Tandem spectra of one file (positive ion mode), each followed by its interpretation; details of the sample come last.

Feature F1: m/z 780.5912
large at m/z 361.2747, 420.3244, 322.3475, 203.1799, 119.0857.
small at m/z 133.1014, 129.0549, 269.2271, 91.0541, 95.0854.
The ion is C45H83NO7P+. Likely class: Glycerophospholipids. tR 23.4 min.
Peak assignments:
  91.0541: C7H7+
  95.0854: C7H11+
  119.0857: C9H11+
  129.0549: C6H9O3+
  133.1014: C10H13+
  203.1799: C15H23+
  269.2271: C20H29+
  322.3475: C22H44N+
  361.2747: C23H37O3+
  420.3244: C22H47NO4P+

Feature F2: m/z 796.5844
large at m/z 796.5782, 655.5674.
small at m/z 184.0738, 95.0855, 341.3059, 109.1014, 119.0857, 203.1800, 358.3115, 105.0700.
Formula only (level 4): ion C45H83NO8P+; adduct uncertain. tR 22.6 min.
Peak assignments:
  95.0855: C7H11+
  105.0700: C8H9+
  109.1014: C8H13+
  119.0857: C9H11+
  184.0738: C5H15NO4P+
  203.1800: C15H23+
  341.3059: C21H41O3+
  358.3115: C24H40NO+
  655.5674: C43H75O4+ (loss of C2H8NO4P)
  796.5782: C45H83NO8P+ precursor

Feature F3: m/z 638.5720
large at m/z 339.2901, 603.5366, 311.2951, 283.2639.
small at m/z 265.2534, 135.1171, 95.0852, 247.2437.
Lipid: DG 18:1_18:1 (C39H72O5, [M+NH4]+). Double-bond positions are not determined. tR 23.6 min.
Peak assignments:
  95.0852: C7H11+
  135.1171: C10H15+
  265.2534: C18H33O+
  283.2639: C18H35O2+
  311.2951: C20H39O2+
  339.2901: C21H39O3+
  603.5366: C39H71O4+ (loss of H2O + NH3)

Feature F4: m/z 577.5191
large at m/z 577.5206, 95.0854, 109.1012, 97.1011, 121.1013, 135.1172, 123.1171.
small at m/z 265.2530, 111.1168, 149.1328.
The ion is C37H69O4+. tR 21.4 min.
Peak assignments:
  95.0854: C7H11+
  97.1011: C7H13+
  109.1012: C8H13+
  111.1168: C8H15+
  121.1013: C9H13+
  123.1171: C9H15+
  135.1172: C10H15+
  149.1328: C11H17+
  265.2530: C18H33O+
  577.5206: C37H69O4+ precursor

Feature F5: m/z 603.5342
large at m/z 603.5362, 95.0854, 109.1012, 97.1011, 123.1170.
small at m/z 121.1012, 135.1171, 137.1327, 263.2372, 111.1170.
Ion C39H71O4+, likely [M+H-H2O]+ of C39H72O5; structure open. tR 21.9 min.
Peak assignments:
  95.0854: C7H11+
  97.1011: C7H13+
  109.1012: C8H13+
  111.1170: C8H15+
  121.1012: C9H13+
  123.1170: C9H15+
  135.1171: C10H15+
  137.1327: C10H17+
  263.2372: C18H31O+
  603.5362: C39H71O4+ precursor

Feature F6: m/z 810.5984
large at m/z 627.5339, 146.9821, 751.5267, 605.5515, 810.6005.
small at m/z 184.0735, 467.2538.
Unknown. tR 22.5 min.

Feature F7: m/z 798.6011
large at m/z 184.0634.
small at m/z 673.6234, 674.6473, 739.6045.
No confident match or formula. tR 20.7 min.

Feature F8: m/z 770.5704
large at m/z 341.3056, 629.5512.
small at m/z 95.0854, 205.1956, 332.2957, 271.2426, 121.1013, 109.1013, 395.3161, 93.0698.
Level 3: PE 38:3 | C43H80NO8P | [M+H]+. tR 22.4 min.
Peak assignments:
  93.0698: C7H9+
  95.0854: C7H11+
  109.1013: C8H13+
  121.1013: C9H13+
  205.1956: C15H25+
  271.2426: C20H31+
  332.2957: C22H38NO+
  341.3056: C21H41O3+
  395.3161: C24H43O4+
  629.5512: C41H73O4+ (loss of C2H8NO4P)

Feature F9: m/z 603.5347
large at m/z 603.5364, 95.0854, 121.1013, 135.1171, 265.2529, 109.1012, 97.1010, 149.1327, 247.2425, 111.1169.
Ion C39H71O4+, likely [M+H-H2O]+ of C39H72O5; structure open. Likely class: Glycerolipids. tR 21.6 min.
Peak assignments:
  95.0854: C7H11+
  97.1010: C7H13+
  109.1012: C8H13+
  111.1169: C8H15+
  121.1013: C9H13+
  135.1171: C10H15+
  149.1327: C11H17+
  247.2425: C18H31+
  265.2529: C18H33O+
  603.5364: C39H71O4+ precursor

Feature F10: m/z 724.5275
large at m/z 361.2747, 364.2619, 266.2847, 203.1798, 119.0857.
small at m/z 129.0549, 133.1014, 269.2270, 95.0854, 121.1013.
The ion is C41H75NO7P+. tR 20.6 min.
Peak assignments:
  95.0854: C7H11+
  119.0857: C9H11+
  121.1013: C9H13+
  129.0549: C6H9O3+
  133.1014: C10H13+
  203.1798: C15H23+
  266.2847: C18H36N+
  269.2270: C20H29+
  361.2747: C23H37O3+
  364.2619: C18H39NO4P+

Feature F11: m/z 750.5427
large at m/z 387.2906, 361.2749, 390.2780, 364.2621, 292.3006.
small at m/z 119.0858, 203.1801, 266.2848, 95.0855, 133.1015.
The ion is C43H77NO7P+. Likely class: Glycerophospholipids. tR 20.7 min.
Peak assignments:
  95.0855: C7H11+
  119.0858: C9H11+
  133.1015: C10H13+
  203.1801: C15H23+
  266.2848: C18H36N+
  292.3006: C20H38N+
  361.2749: C23H37O3+
  364.2621: C18H39NO4P+
  387.2906: C25H39O3+
  390.2780: C20H41NO4P+

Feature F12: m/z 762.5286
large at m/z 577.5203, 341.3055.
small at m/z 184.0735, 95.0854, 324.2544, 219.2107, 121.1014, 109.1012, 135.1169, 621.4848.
phosphatidylserine; PS 34:1; C40H76NO10P; [M+H]+. tR 18.3 min.
Peak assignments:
  95.0854: C7H11+
  109.1012: C8H13+
  121.1014: C9H13+
  135.1169: C10H15+
  219.2107: C16H27+
  324.2544: C19H34NO3+
  341.3055: C21H41O3+
  577.5203: C37H69O4+ (loss of C3H8NO6P)
  621.4848: C34H70O7P+ (loss of C6H7NO3)

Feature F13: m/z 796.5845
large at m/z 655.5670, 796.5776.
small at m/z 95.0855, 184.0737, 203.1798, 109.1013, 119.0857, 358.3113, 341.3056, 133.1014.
The ion is C45H83NO8P+. Likely class: Glycerophospholipids. tR 22.5 min.
Peak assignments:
  95.0855: C7H11+
  109.1013: C8H13+
  119.0857: C9H11+
  133.1014: C10H13+
  184.0737: C5H15NO4P+
  203.1798: C15H23+
  341.3056: C21H41O3+
  358.3113: C24H40NO+
  655.5670: C43H75O4+ (loss of C2H8NO4P)
  796.5776: C45H83NO8P+ precursor

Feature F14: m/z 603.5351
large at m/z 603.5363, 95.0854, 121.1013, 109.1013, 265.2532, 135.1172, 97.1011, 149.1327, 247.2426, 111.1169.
Ion C39H71O4+, likely [M+H-H2O]+ of C39H72O5; structure open. Likely class: Glycerolipids. tR 21.4 min.
Peak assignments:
  95.0854: C7H11+
  97.1011: C7H13+
  109.1013: C8H13+
  111.1169: C8H15+
  121.1013: C9H13+
  135.1172: C10H15+
  149.1327: C11H17+
  247.2426: C18H31+
  265.2532: C18H33O+
  603.5363: C39H71O4+ precursor

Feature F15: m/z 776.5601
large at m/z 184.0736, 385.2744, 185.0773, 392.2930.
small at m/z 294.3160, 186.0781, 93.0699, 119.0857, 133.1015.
The ion is C45H79NO7P+. tR 21.9 min.
Peak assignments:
  93.0699: C7H9+
  184.0736: C5H15NO4P+
  294.3160: C20H40N+
  385.2744: C25H37O3+
  392.2930: C20H43NO4P+

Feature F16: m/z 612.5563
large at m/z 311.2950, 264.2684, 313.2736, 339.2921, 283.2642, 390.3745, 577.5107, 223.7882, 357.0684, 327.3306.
The ion is C37H74NO5+. tR 23.5 min.
Peak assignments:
  264.2684: C18H34N+
  283.2642: C18H35O2+
  311.2950: C20H39O2+
  313.2736: C19H37O3+

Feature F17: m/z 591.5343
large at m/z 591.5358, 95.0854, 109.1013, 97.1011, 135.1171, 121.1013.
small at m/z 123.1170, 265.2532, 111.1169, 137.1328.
The ion is C38H71O4+. tR 22.1 min.
Peak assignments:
  95.0854: C7H11+
  97.1011: C7H13+
  109.1013: C8H13+
  111.1169: C8H15+
  121.1013: C9H13+
  123.1170: C9H15+
  135.1171: C10H15+
  137.1328: C10H17+
  265.2532: C18H33O+
  591.5358: C38H71O4+ precursor

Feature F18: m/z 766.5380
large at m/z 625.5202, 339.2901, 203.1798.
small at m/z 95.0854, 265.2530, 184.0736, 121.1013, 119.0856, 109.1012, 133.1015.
The ion is C43H77NO8P+. tR 20.0 min.
Peak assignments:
  95.0854: C7H11+
  109.1012: C8H13+
  119.0856: C9H11+
  121.1013: C9H13+
  133.1015: C10H13+
  184.0736: C5H15NO4P+
  203.1798: C15H23+
  265.2530: C18H33O+
  339.2901: C21H39O3+
  625.5202: C41H69O4+ (loss of C2H8NO4P)

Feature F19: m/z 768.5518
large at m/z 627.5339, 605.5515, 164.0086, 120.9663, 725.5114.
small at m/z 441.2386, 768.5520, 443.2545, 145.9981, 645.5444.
Lipid PE 36:1 (C41H80NO8P, [M+Na]+); chains and positions are not fixed. tR 22.7 min.
Peak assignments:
  145.9981: C2H6NNaO3P+
  164.0086: C2H8NNaO4P+
  441.2386: C21H39NaO6P+
  443.2545: C21H41NaO6P+
  605.5515: C39H73O4+ (loss of C2H7NNaO4P)
  627.5339: C39H72NaO4+ (loss of C2H8NO4P)
  645.5444: C39H74NaO5+ (loss of C2H6NO3P)
  725.5114: C39H75NaO8P+ (loss of C2H5N)
  768.5520: C41H80NNaO8P+ precursor

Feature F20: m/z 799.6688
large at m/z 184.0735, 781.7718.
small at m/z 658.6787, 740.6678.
sphingomyelin; SM 41:2;O2; C46H91N2O6P; [M+H]+. Only the total of carbons and double bonds is known. tR 23.0 min.
Peak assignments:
  184.0735: C5H15NO4P+

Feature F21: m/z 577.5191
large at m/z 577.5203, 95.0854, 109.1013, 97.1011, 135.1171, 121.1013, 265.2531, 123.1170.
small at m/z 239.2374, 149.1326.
The ion is C37H69O4+. tR 23.5 min.
Peak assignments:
  95.0854: C7H11+
  97.1011: C7H13+
  109.1013: C8H13+
  121.1013: C9H13+
  123.1170: C9H15+
  135.1171: C10H15+
  149.1326: C11H17+
  239.2374: C16H31O+
  265.2531: C18H33O+
  577.5203: C37H69O4+ precursor

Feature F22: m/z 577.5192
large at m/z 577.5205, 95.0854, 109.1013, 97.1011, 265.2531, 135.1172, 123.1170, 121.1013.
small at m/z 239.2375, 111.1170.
The ion is C37H69O4+. tR 21.3 min.
Peak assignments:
  95.0854: C7H11+
  97.1011: C7H13+
  109.1013: C8H13+
  111.1170: C8H15+
  121.1013: C9H13+
  123.1170: C9H15+
  135.1172: C10H15+
  239.2375: C16H31O+
  265.2531: C18H33O+
  577.5205: C37H69O4+ precursor

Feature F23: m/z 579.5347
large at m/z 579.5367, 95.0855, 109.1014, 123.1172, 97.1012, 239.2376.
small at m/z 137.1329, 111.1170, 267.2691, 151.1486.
The ion is C37H71O4+. tR 24.4 min.
Peak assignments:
  95.0855: C7H11+
  97.1012: C7H13+
  109.1014: C8H13+
  111.1170: C8H15+
  123.1172: C9H15+
  137.1329: C10H17+
  151.1486: C11H19+
  239.2376: C16H31O+
  267.2691: C18H35O+
  579.5367: C37H71O4+ precursor

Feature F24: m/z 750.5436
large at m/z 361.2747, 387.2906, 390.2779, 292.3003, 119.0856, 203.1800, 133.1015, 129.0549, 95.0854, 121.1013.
The ion is C43H77NO7P+. tR 20.9 min.
Peak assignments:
  95.0854: C7H11+
  119.0856: C9H11+
  121.1013: C9H13+
  129.0549: C6H9O3+
  133.1015: C10H13+
  203.1800: C15H23+
  292.3003: C20H38N+
  361.2747: C23H37O3+
  387.2906: C25H39O3+
  390.2779: C20H41NO4P+

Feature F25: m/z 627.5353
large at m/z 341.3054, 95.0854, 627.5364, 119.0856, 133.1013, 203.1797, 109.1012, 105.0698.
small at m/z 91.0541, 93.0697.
Ion C41H71O4+, likely [M+H-H2O]+ of C41H72O5; structure open. tR 21.6 min.
Peak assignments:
  91.0541: C7H7+
  93.0697: C7H9+
  95.0854: C7H11+
  105.0698: C8H9+
  109.1012: C8H13+
  119.0856: C9H11+
  133.1013: C10H13+
  203.1797: C15H23+
  341.3054: C21H41O3+
  627.5364: C41H71O4+ precursor

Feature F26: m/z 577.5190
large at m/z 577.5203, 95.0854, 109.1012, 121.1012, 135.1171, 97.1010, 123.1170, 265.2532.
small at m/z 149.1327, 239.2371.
The ion is C37H69O4+. tR 23.7 min.
Peak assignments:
  95.0854: C7H11+
  97.1010: C7H13+
  109.1012: C8H13+
  121.1012: C9H13+
  123.1170: C9H15+
  135.1171: C10H15+
  149.1327: C11H17+
  239.2371: C16H31O+
  265.2532: C18H33O+
  577.5203: C37H69O4+ precursor

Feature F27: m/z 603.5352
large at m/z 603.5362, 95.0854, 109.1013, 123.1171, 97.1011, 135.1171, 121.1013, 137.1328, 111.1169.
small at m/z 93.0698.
Ion C39H71O4+, likely [M+H-H2O]+ of C39H72O5; structure open. Likely class: Glycerolipids. tR 21.7 min.
Peak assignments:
  93.0698: C7H9+
  95.0854: C7H11+
  97.1011: C7H13+
  109.1013: C8H13+
  111.1169: C8H15+
  121.1013: C9H13+
  123.1171: C9H15+
  135.1171: C10H15+
  137.1328: C10H17+
  603.5362: C39H71O4+ precursor

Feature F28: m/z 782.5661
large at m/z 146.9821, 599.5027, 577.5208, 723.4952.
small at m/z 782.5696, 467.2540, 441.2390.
Lipid PC 34:1 (C42H82NO8P, [M+Na]+); chains and positions are not fixed. tR 20.9 min.
Peak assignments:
  146.9821: C2H5NaO4P+
  467.2540: C23H41NaO6P+
  577.5208: C37H69O4+
  723.4952: C39H73NaO8P+ (loss of C3H9N)
  782.5696: C42H82NNaO8P+ precursor

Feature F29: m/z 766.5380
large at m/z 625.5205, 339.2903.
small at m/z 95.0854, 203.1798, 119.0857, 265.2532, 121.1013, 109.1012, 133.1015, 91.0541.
Level 3: PE 38:5 | C43H76NO8P | [M+H]+. Only the total of carbons and double bonds is known. tR 19.7 min.
Peak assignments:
  91.0541: C7H7+
  95.0854: C7H11+
  109.1012: C8H13+
  119.0857: C9H11+
  121.1013: C9H13+
  133.1015: C10H13+
  203.1798: C15H23+
  265.2532: C18H33O+
  339.2903: C21H39O3+
  625.5205: C41H69O4+ (loss of C2H8NO4P)

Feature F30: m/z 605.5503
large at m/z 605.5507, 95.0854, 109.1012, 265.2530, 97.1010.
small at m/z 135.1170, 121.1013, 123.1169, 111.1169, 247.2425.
The ion is C39H73O4+. tR 22.8 min.
Peak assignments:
  95.0854: C7H11+
  97.1010: C7H13+
  109.1012: C8H13+
  111.1169: C8H15+
  121.1013: C9H13+
  123.1169: C9H15+
  135.1170: C10H15+
  247.2425: C18H31+
  265.2530: C18H33O+
  605.5507: C39H73O4+ precursor

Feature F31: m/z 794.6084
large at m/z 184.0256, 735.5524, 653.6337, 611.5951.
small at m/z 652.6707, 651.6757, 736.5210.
Not annotated. tR 20.5 min.

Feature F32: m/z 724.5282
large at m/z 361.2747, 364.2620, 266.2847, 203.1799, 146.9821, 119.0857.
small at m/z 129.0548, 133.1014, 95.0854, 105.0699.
The ion is C41H75NO7P+. Likely class: Glycerophospholipids. tR 20.8 min.
Peak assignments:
  95.0854: C7H11+
  105.0699: C8H9+
  119.0857: C9H11+
  129.0548: C6H9O3+
  133.1014: C10H13+
  203.1799: C15H23+
  266.2847: C18H36N+
  361.2747: C23H37O3+
  364.2620: C18H39NO4P+

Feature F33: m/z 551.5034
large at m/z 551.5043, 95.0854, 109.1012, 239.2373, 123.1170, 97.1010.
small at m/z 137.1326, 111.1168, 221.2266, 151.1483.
The ion is C35H67O4+. Likely class: Glycerolipids. tR 23.5 min.
Peak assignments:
  95.0854: C7H11+
  97.1010: C7H13+
  109.1012: C8H13+
  111.1168: C8H15+
  123.1170: C9H15+
  137.1326: C10H17+
  151.1483: C11H19+
  221.2266: C16H29+
  239.2373: C16H31O+
  551.5043: C35H67O4+ precursor

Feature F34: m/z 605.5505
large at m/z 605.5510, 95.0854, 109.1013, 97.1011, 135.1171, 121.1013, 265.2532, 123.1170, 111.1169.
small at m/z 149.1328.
The ion is C39H73O4+. tR 22.7 min.
Peak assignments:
  95.0854: C7H11+
  97.1011: C7H13+
  109.1013: C8H13+
  111.1169: C8H15+
  121.1013: C9H13+
  123.1170: C9H15+
  135.1171: C10H15+
  149.1328: C11H17+
  265.2532: C18H33O+
  605.5510: C39H73O4+ precursor

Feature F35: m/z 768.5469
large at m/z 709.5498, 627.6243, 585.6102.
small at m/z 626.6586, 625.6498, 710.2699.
Unknown. tR 19.9 min.

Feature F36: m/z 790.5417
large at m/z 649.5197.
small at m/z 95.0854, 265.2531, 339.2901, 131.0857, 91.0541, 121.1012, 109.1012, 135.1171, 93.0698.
The ion is C45H77NO8P+. tR 19.3 min.
Peak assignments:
  91.0541: C7H7+
  93.0698: C7H9+
  95.0854: C7H11+
  109.1012: C8H13+
  121.1012: C9H13+
  131.0857: C10H11+
  135.1171: C10H15+
  265.2531: C18H33O+
  339.2901: C21H39O3+
  649.5197: C43H69O4+ (loss of C2H8NO4P)

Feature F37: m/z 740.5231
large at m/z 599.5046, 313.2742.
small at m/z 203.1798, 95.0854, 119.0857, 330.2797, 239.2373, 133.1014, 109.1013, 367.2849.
Lipid: PE 36:4 (C41H74NO8P, [M+H]+). tR 19.6 min.
Peak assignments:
  95.0854: C7H11+
  109.1013: C8H13+
  119.0857: C9H11+
  133.1014: C10H13+
  203.1798: C15H23+
  239.2373: C16H31O+
  313.2742: C19H37O3+
  330.2797: C22H36NO+
  367.2849: C22H39O4+
  599.5046: C39H67O4+ (loss of C2H8NO4P)

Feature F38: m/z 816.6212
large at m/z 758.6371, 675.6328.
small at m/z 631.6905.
No annotation. tR 19.4 min.

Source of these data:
Organism or sample type: Homo sapiens
Instrument: LTQ Orbitrap Velos
Time: 72 h
Method: positive ion mode lipidomics, LC-MS/MS
Material: cultured cells (lipid extract)
Dose: 5 uM
Strain: Huh7 cell line
Title: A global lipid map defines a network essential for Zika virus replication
